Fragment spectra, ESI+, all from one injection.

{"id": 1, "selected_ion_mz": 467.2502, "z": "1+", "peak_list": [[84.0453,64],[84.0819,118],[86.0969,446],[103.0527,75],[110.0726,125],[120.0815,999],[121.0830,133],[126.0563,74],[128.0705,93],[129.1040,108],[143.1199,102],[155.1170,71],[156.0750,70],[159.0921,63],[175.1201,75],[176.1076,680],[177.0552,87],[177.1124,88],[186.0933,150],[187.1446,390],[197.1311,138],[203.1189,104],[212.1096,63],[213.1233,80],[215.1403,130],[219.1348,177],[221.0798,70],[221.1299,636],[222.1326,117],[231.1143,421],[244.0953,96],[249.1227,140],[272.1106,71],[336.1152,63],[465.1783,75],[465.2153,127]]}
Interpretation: C22H35N4O7+; most likely C22H34N4O7 as [M+H]+. No structure assigned. Class: Polypeptides. RT 174 s.
Chance of each structure for C22H34N4O7 [M+H]+: CC(C)CC(NC(=O)C(NC(=O)C(N)Cc1ccccc1)C(C)O)C(=O)NC(CO)C(=O)O (in silico), p=0.16; CCC(C)C(NC(=O)C(NC(=O)C(N)Cc1ccccc1)C(C)O)C(=O)NC(CO)C(=O)O (in silico), p=0.07; something else, p=0.77
Peak formulas, by exact mass: 84.0453 = C4H6NO+; 84.0819 = C5H10N+; 86.0969 = C5H12N+; 110.0726 = C5H8N3+; 120.0815 = C8H10N+; 126.0563 = C6H8NO2+; 128.0705 = C6H10NO2+; 129.1040 = C6H13N2O+; 143.1199 = C7H15N2O+; 155.1170 = C8H15N2O+; 159.0921 = C10H11N2+; 175.1201 = C6H15N4O2+; 176.1076 = C11H14NO+; 177.0552 = C10H9O3+; 186.0933 = C12H12NO+; 187.1446 = C9H19N2O2+; 197.1311 = C10H17N2O2+; 203.1189 = C12H15N2O+; 212.1096 = C14H14NO+; 213.1233 = C10H17N2O3+; 215.1403 = C10H19N2O3+; 219.1348 = C9H19N2O4+; 221.1299 = C12H17N2O2+; 231.1143 = C13H15N2O2+

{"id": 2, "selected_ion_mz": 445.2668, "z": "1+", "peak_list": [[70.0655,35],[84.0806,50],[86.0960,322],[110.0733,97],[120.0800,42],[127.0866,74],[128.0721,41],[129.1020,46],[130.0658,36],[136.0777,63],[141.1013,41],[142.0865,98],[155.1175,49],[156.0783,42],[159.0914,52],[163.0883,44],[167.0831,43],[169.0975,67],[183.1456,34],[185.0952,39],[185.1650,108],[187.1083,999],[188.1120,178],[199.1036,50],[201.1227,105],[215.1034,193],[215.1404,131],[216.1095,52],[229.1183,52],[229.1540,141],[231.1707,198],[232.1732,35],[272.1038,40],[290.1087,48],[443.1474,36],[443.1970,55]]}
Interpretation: C20H37N4O7+; most likely C20H36N4O7 as [M+H]+. No structure assigned. Class: Polypeptides. RT 179 s.
Chance of each structure for C20H36N4O7 [M+H]+: CC(C)CC(NC(=O)C(NC(=O)C(N)CC(=O)O)C(C)C)C(=O)NC(C(=O)O)C(C)C (in silico), p=0.16; CCC(C)C(NC(=O)C(NC(=O)C(N)CC(=O)O)C(C)C)C(=O)NC(C(=O)O)C(C)C (in silico), p=0.05; something else, p=0.79
Peak formulas, by exact mass: 84.0806 = C5H10N+; 86.0960 = C5H12N+; 120.0800 = C8H10N+; 127.0866 = C6H11N2O+; 128.0721 = C6H10NO2+; 129.1020 = C6H13N2O+; 136.0777 = C8H10NO+; 141.1013 = C7H13N2O+; 142.0865 = C7H12NO2+; 155.1175 = C8H15N2O+; 156.0783 = C6H10N3O2+; 159.0914 = C10H11N2+; 163.0883 = C9H11N2O+; 167.0831 = C8H11N2O2+; 169.0975 = C8H13N2O2+; 185.1650 = C10H21N2O+; 187.1083 = C8H15N2O3+; 199.1036 = C4H15N4O5+; 201.1227 = C9H17N2O3+; 215.1034 = C9H15N2O4+; 215.1404 = C10H19N2O3+; 229.1183 = C10H17N2O4+; 229.1540 = C11H21N2O3+; 231.1707 = C11H23N2O3+

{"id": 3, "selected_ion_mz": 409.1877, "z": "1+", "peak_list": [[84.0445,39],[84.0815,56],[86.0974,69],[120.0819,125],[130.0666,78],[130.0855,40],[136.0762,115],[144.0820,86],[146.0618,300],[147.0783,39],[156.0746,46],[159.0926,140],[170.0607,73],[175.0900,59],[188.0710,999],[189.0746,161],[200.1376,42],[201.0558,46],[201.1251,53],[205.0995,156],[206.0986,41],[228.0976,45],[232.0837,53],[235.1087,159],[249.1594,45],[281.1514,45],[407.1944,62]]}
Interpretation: The ion is C22H25N4O4+. Class: Carboxylic acids and derivatives. RT 55 s.
Peak formulas, by exact mass: 84.0815 = C5H10N+; 86.0974 = C5H12N+; 120.0819 = C8H10N+; 130.0666 = C9H8N+; 136.0762 = C8H10NO+; 144.0820 = C10H10N+; 146.0618 = C9H8NO+; 159.0926 = C10H11N2+; 170.0607 = C11H8NO+; 188.0710 = C11H10NO2+; 201.0558 = C12H9O3+; 201.1251 = C9H17N2O3+; 205.0995 = C11H13N2O2+; 206.0986 = C15H12N+; 228.0976 = C9H14N3O4+ (C13H11N lost); 235.1087 = C12H15N2O3+ (C10H10N2O lost); 281.1514 = C14H21N2O4+ (C8H4N2 lost)

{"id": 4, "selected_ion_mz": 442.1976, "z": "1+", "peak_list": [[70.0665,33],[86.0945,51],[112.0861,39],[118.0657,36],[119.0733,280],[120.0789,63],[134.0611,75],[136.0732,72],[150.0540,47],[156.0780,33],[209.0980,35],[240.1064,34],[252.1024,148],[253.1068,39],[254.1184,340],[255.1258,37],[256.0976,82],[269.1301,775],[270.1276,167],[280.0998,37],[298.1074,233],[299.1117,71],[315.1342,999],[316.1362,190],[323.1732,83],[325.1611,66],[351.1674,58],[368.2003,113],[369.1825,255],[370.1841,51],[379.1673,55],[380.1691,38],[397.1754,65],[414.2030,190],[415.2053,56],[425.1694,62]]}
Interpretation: C23H28N3O6+; most likely C23H27N3O6 as [M+H]+. No structure assigned. Class: Carboxylic acids and derivatives. RT 147 s.
Chance of each structure for C23H27N3O6 [M+H]+: CC(C)C1NC(=O)C(N)Cc2ccc(O)c(c2)Oc2ccc(cc2)CC(C(=O)O)NC1=O (in silico), p=0.17; something else, p=0.83
Peak formulas, by exact mass: 134.0611 = C8H8NO+; 136.0732 = C3H10N3O3+; 150.0540 = C8H8NO2+; 252.1024 = C16H14NO2+ (C7H14N2O4 lost); 254.1184 = C16H16NO2+ (C7H12N2O4 lost); 256.0976 = C15H14NO3+ (C8H14N2O3 lost); 269.1301 = C16H17N2O2+ (C7H11NO4 lost); 315.1342 = C17H19N2O4+ (C6H9NO2 lost); 368.2003 = C21H26N3O3+ (C2H2O3 lost); 369.1825 = C21H25N2O4+ (C2H3NO2 lost); 379.1673 = C22H23N2O4+ (CH5NO2 lost); 397.1754 = C22H25N2O5+ (CH3NO lost); 414.2030 = C22H28N3O5+ (CO lost); 425.1694 = C23H25N2O6+ (NH3 lost)

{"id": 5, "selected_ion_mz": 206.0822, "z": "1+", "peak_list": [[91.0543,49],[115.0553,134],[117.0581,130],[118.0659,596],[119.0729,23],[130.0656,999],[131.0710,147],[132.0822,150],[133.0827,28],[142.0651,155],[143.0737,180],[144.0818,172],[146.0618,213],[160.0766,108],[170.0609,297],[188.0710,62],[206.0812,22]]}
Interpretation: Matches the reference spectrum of Indolelactic acid. Formula C11H11NO3, ion [M+H]+, structure O=C(O)C(O)Cc1c[nH]c2ccccc12. Class: Indoles and derivatives. RT 176 s.
Peak formulas, by exact mass: 91.0543 = C7H7+ (C4H5NO3 lost); 115.0553 = C9H7+ (C2H5NO3 lost); 118.0659 = C8H8N+ (piece *c1c[nH]c2ccccc12); 130.0656 = C9H8N+ indolylmethyl (quinolinium); 132.0822 = C9H10N+ (piece *Cc1c[nH]c2ccccc12); 142.0651 = C10H8N+ (CH2O2 + H2O lost); 144.0818 = C10H10N+ (CH2O3 lost); 146.0618 = C9H8NO+ (C2H4O2 lost); 160.0766 = C10H10NO+ (CH2O2 lost); 170.0609 = C11H8NO+ (2 H2O lost); 188.0710 = C11H10NO2+ (H2O lost); 206.0812 = C11H12NO3+ precursor

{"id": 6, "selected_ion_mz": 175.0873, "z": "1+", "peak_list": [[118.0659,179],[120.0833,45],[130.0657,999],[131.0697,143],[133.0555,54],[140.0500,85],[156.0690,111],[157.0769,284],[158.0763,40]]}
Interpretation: C10H11N2O+; most likely C10H10N2O as [M+H]+. No structure assigned. RT 48 s.
Chance of each structure for C10H10N2O [M+H]+: 2-amino-1-(1H-indol-3-yl)ethanone, NCC(=O)c1c[nH]c2ccccc12, p=0.17; something else, p=0.83
Peak formulas, by exact mass: 118.0659 = C8H8N+ (C2H3NO lost); 130.0657 = C9H8N+ (CH3NO lost); 140.0500 = C10H6N+ (H2O + NH3 lost); 157.0769 = C10H9N2+ (H2O lost)

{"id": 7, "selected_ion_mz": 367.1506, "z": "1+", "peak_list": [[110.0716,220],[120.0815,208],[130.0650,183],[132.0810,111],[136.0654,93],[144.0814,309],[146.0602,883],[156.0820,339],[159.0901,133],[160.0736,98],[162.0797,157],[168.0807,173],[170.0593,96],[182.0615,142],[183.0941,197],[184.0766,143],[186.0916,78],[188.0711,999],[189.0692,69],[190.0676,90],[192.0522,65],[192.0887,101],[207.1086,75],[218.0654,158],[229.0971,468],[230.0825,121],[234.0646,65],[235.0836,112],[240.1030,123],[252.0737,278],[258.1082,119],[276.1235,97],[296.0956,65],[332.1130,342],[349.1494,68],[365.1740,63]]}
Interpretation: The ion is C17H23N2O7+. Class: Nucleoside and nucleotide analogues. RT 46 s.
Peak formulas, by exact mass: 120.0815 = C8H10N+; 130.0650 = C9H8N+; 132.0810 = C9H10N+; 144.0814 = C10H10N+; 146.0602 = C9H8NO+; 156.0820 = C11H10N+; 168.0807 = C12H10N+ (C5H13NO7 lost); 170.0593 = C11H8NO+ (C6H15NO6 lost); 182.0615 = C12H8NO+ (C5H15NO6 lost); 183.0941 = C12H11N2+ (C5H12O7 lost); 184.0766 = C12H10NO+ (C5H13NO6 lost); 186.0916 = C12H12NO+ (C5H11NO6 lost); 188.0711 = C11H10NO2+ (C6H13NO5 lost); 189.0692 = C15H9+ (C2H14N2O7 lost); 190.0676 = C14H8N+ (C3H15NO7 lost); 192.0522 = C6H10NO6+ (C11H13NO lost); 192.0887 = C7H14NO5+ (C10H9NO2 lost); 218.0654 = C8H12NO6+ (C9H11NO lost); 229.0971 = C13H13N2O2+ (C4H10O5 lost); 230.0825 = C13H12NO3+ (C4H11NO4 lost); 235.0836 = C9H15O7+ (C8H8N2 lost); 240.1030 = C15H14NO2+ (C2H9NO5 lost); 276.1235 = C15H18NO4+ (C2H5NO3 lost); 296.0956 = C17H14NO4+ (H9NO3 lost); 332.1130 = C17H18NO6+ (H2O + NH3 lost)

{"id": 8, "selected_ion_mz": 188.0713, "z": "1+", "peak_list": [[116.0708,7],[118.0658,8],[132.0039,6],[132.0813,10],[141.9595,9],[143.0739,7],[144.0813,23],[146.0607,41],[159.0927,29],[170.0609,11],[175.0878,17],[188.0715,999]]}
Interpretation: The ion is C11H10NO2+. RT 47 s.
Peak formulas, by exact mass: 118.0658 = C8H8N+ (C3H2O2 lost); 132.0813 = C9H10N+ (C2O2 lost); 144.0813 = C10H10N+ (CO2 lost); 146.0607 = C9H8NO+ (C2H2O lost); 170.0609 = C11H8NO+ (H2O lost); 188.0715 = C11H10NO2+ precursor

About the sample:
Species: Homo sapiens
Mass spectrometer: maXis
Preparation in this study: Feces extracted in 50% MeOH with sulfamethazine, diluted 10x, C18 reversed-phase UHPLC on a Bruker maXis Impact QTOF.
Treatment: no buffer
Method: C18 RP-UHPLC, Bruker maXis Impact
Extract: 50% methanol
Clinical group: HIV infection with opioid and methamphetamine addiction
Material: feces
Dataset: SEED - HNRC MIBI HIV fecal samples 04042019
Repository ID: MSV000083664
